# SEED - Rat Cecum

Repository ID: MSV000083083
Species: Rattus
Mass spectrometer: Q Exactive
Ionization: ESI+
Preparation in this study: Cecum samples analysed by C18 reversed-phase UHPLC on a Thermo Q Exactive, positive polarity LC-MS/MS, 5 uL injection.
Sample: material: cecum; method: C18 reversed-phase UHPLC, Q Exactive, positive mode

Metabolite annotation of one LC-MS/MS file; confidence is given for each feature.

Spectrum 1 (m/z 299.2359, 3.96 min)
299.2364 (100) "precursor"
281.2263 (35) "C21H29+ (loss of H2O)"
121.1010 (28) "C9H13+"
81.0696 (21) "C6H9+"
109.1011 (13) "C8H13+"
241.1953 (12) "C18H25+ (loss of C3H6O)"
95.0854 (10) "C7H11+"
145.1005 (8) "C11H13+"
187.1477 (8) "C14H19+"
133.1017 (8) "C10H13+"
135.1169 (7) "C10H15+"
107.0853 (7) "C8H11+"
221.9650 (6)
159.1177 (6)
-> The ion is C21H31O+.

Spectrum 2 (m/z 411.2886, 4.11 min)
411.2874 (100) "precursor"
157.1015 (27) "C12H13+"
81.0700 (21) "C6H9+"
159.1176 (18) "C12H15+"
197.1325 (12) "C15H17+"
253.1952 (10) "C19H25+"
95.0854 (10) "C7H11+"
199.1478 (8) "C15H19+"
105.0698 (8) "C8H9+"
145.1014 (8) "C11H13+"
121.1015 (7) "C9H13+"
109.1011 (7) "C8H13+"
161.1327 (7) "C12H17+"
107.0853 (7) "C8H11+"
93.0699 (7) "C7H9+"
131.0860 (7) "C10H11+"
85.0650 (6) "C5H9O+"
237.1624 (6) "C18H21+"
251.1789 (6) "C19H23+"
183.1164 (6) "C14H15+"
325.7959 (6)
133.1019 (5) "C10H13+"
-> The ion is C27H39O3+.

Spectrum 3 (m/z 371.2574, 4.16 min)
371.2581 (100) "precursor"
353.2468 (67) "C24H33O2+ (loss of H2O)"
325.2519 (31) "C23H33O+ (loss of CH2O2)"
145.1010 (25) "C11H13+"
335.2371 (22) "C24H31O+ (loss of 2 H2O)"
159.1169 (21) "C12H15+"
197.1326 (19) "C15H17+"
147.1166 (17) "C11H15+"
307.2413 (16) "C23H31+ (loss of CH2O2 + H2O)"
211.1478 (16) "C16H19+"
95.0855 (13) "C7H11+"
157.1018 (11) "C12H13+"
107.0856 (8) "C8H11+"
354.2493 (8)
81.0700 (7) "C6H9+"
227.1792 (6) "C17H23+"
199.1480 (6) "C15H19+"
119.0857 (6) "C9H11+"
173.1326 (6) "C13H17+"
252.1867 (6)
131.0851 (5) "C10H11+"
317.2267 (5) "C24H29+ (loss of 3 H2O)"
-> The ion is C24H35O3+.

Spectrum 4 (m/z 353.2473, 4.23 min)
353.2486 (100) "precursor"
335.2357 (20) "C24H31O+ (loss of H2O)"
157.1013 (14) "C12H13+"
159.1167 (13) "C12H15+"
211.1478 (13) "C16H19+"
185.1320 (11) "C14H17+"
225.1637 (7) "C17H21+"
293.2257 (7) "C22H29+ (loss of C2H4O2)"
317.2232 (7)
197.1327 (6) "C15H17+"
243.1382 (6) "C16H19O2+"
135.1166 (6) "C10H15+"
171.1158 (5) "C13H15+"
133.1006 (5) "C10H13+"
119.0854 (5) "C9H11+"
145.1014 (5) "C11H13+"
95.0854 (5) "C7H11+"
105.0701 (4) "C8H9+"
253.1934 (4)
307.2420 (4) "C23H31+ (loss of CH2O2)"
195.1161 (4) "C15H15+"
252.1881 (4) "C19H24+•"
-> The ion is C24H33O2+.

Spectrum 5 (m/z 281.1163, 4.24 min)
133.0646 (100) "C9H9O+"
281.1166 (18) "precursor"
263.1062 (15) "C18H15O2+ (loss of H2O)"
149.0595 (10) "C9H9O2+"
245.0957 (8) "C18H13O+ (loss of 2 H2O)"
107.0490 (7) "C7H7O+"
105.0697 (4) "C8H9+"
134.0678 (4)
-> The ion is C18H17O3+. Class: Furanoid lignans.
Candidates for C18H18O4 [M+H-H2O]+, with the chance of each: Enterolactone, O=C1OCC(Cc2cccc(O)c2)C1Cc1cccc(O)c1 0.30; other 0.70

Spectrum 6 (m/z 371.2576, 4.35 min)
371.2578 (100) "precursor"
353.2473 (60) "C24H33O2+ (loss of H2O)"
335.2354 (18) "C24H31O+ (loss of 2 H2O)"
159.1167 (12) "C12H15+"
211.1481 (10) "C16H19+"
354.2511 (10)
157.1012 (10) "C12H13+"
111.0804 (9) "C7H11O+"
147.1163 (9) "C11H15+"
173.1320 (9) "C13H17+"
229.1575 (9) "C16H21O+"
95.0854 (9) "C7H11+"
145.1009 (8) "C11H13+"
119.0853 (7) "C9H11+"
227.1427 (7) "C16H19O+"
93.0698 (7) "C7H9+"
175.1118 (7) "C12H15O+"
107.0852 (6) "C8H11+"
121.1010 (6) "C9H13+"
133.1009 (5) "C10H13+"
105.0697 (5) "C8H9+"
135.1167 (5) "C10H15+"
-> The ion is C24H35O3+.

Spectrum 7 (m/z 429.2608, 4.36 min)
429.2592 (100) "precursor"
411.2513 (13) "C24H36NaO4+ (loss of H2O)"
159.1172 (5) "C12H15+"
95.0855 (4) "C7H11+"
408.4128 (4)
173.1321 (4) "C13H17+"
184.8699 (4)
223.2751 (3)
121.1001 (3) "C9H13+"
147.1169 (3) "C11H15+"
-> The ion is C24H38NaO5+.

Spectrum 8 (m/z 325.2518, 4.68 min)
325.2517 (100) "precursor"
307.2410 (35) "C23H31+ (loss of H2O)"
147.1166 (15) "C11H15+"
95.0854 (14) "C7H11+"
161.1325 (11) "C12H17+"
159.1168 (11) "C12H15+"
109.1009 (10) "C8H13+"
149.1321 (9) "C11H17+"
81.0700 (9) "C6H9+"
145.1010 (8) "C11H13+"
107.0853 (8) "C8H11+"
121.1009 (7) "C9H13+"
211.1480 (7) "C16H19+"
197.1320 (7) "C15H17+"
297.2553 (7)
199.1473 (6) "C15H19+"
173.1320 (6) "C13H17+"
201.1638 (6) "C15H21+"
308.2432 (6)
119.0853 (6) "C9H11+"
157.1007 (5) "C12H13+"
135.1164 (5) "C10H15+"
-> The ion is C23H33O+.

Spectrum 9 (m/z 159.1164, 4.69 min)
159.1167 (100) "precursor"
131.0853 (19) "C10H11+ (loss of C2H4)"
117.0697 (12) "C9H9+ (loss of C3H6)"
144.0932 (11) "C11H12+•"
105.0698 (6) "C8H9+ (loss of C4H6)"
119.0854 (3) "C9H11+ (loss of C3H4)"
102.0911 (3)
67.0544 (3) "C5H7+ (loss of C7H8)"
129.0701 (2) "C10H9+ (loss of C2H6)"
91.0539 (2) "C7H7+ (loss of C5H8)"
157.1010 (2)
130.0780 (2)
81.0699 (2) "C6H9+ (loss of C6H6)"
132.0886 (1)
143.0849 (1) "C11H11+ (loss of CH4)"
93.0697 (1) "C7H9+ (loss of C5H6)"
79.0544 (1) "C6H7+ (loss of C6H8)"
-> The ion is C12H15+.

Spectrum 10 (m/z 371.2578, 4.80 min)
371.2577 (100) "precursor"
353.2472 (89) "C24H33O2+ (loss of H2O)"
159.1168 (24) "C12H15+"
335.2359 (21) "C24H31O+ (loss of 2 H2O)"
81.0699 (18) "C6H9+"
147.1165 (16) "C11H15+"
145.1010 (15) "C11H13+"
157.1018 (14) "C12H13+"
107.0853 (9) "C8H11+"
119.0853 (9) "C9H11+"
105.0697 (9) "C8H9+"
95.0855 (9) "C7H11+"
199.1484 (8) "C15H19+"
213.1631 (8) "C16H21+"
121.1010 (7) "C9H13+"
253.1951 (7) "C19H25+"
109.1012 (7) "C8H13+"
161.1330 (6) "C12H17+"
131.0846 (6) "C10H11+"
143.0860 (6) "C11H11+"
183.1167 (6) "C14H15+"
354.2498 (6)
-> The ion is C24H35O3+.

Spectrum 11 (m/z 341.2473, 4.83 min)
341.2468 (100) "precursor"
159.1174 (19) "C12H15+"
133.1011 (18) "C10H13+"
145.1012 (17) "C11H13+"
105.0692 (15) "C8H9+"
147.1170 (15) "C11H15+"
135.1168 (15) "C10H15+"
131.0853 (10) "C10H11+"
199.1482 (9) "C15H19+"
323.2376 (9) "C23H31O+ (loss of H2O)"
185.1328 (9) "C14H17+"
213.1636 (9) "C16H21+"
107.0853 (8) "C8H11+"
119.0856 (8) "C9H11+"
81.0701 (6) "C6H9+"
301.0155 (5)
67.0546 (5) "C5H7+"
157.1009 (5) "C12H13+"
121.1013 (5) "C9H13+"
95.0853 (5) "C7H11+"
56.9710 (5)
161.1323 (5) "C12H17+"
-> Ion C23H33O2+, likely [M+H-2H2O]+ of C23H36O4; structure open.

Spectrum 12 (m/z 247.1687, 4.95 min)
247.1690 (100) "precursor"
187.1481 (45) "C14H19+ (loss of C2H4O2)"
119.0852 (44) "C9H11+"
201.1632 (41) "C15H21+ (loss of CH2O2)"
211.1478 (29) "C16H19+ (loss of 2 H2O)"
145.1007 (28) "C11H13+"
159.1169 (27) "C12H15+ (loss of C4H8O2)"
105.0697 (25) "C8H9+"
133.1013 (22) "C10H13+"
229.1584 (22) "C16H21O+ (loss of H2O)"
224.1247 (18)
95.0855 (18) "C7H11+"
147.1167 (17) "C11H15+"
81.0701 (16) "C6H9+"
131.0855 (14) "C10H11+"
169.1013 (14) "C13H13+ (loss of C3H10O2)"
107.0854 (14) "C8H11+"
101.0596 (14) "C5H9O2+"
215.1194 (11)
55.0547 (11) "C4H7+"
185.1330 (9) "C14H17+ (loss of C2H6O2)"
146.1044 (6)
-> The ion is C16H23O2+.
